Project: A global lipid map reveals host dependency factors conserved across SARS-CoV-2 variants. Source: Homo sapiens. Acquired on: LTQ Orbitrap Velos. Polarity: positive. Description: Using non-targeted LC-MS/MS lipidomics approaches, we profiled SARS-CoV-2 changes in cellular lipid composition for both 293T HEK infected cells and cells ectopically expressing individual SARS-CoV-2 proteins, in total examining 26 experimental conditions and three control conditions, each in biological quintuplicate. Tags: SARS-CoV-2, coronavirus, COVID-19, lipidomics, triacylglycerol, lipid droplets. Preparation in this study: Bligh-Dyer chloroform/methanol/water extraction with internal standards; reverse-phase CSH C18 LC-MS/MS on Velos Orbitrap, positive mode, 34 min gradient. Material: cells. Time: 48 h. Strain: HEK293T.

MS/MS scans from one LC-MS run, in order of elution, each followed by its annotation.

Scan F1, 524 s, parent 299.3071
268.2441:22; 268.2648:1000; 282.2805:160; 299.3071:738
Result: C18H39N2O+; most likely C18H38N2O as [M+H]+. No structure assigned. Estimated probability 0.99.
Structure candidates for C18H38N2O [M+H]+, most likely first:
  N-[3-(methylamino)propyl]tetradecanamide, CCCCCCCCCCCCCC(=O)NCCCNC (0.28)
  other (0.72)
Annotated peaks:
  m/z 268.2648 C17H34NO+
  m/z 282.2805 C18H36NO+
  m/z 299.3071 C18H39N2O+ (precursor)

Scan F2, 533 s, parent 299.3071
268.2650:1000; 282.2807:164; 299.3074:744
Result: C18H39N2O+; most likely C18H38N2O as [M+H]+. No structure assigned. Estimated probability 1.00.
Structure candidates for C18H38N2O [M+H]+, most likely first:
  N-[3-(methylamino)propyl]tetradecanamide, CCCCCCCCCCCCCC(=O)NCCCNC (0.44)
  other (0.56)
Annotated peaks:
  m/z 268.2650 C17H34NO+
  m/z 282.2807 C18H36NO+
  m/z 299.3074 C18H39N2O+ (precursor)

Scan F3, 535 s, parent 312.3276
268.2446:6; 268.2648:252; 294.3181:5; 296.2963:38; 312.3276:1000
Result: The ion is C20H42NO+. Estimated probability 0.98.
Annotated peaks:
  m/z 268.2648 C17H34NO+
  m/z 296.2963 C19H38NO+
  m/z 312.3276 C20H42NO+ (precursor)
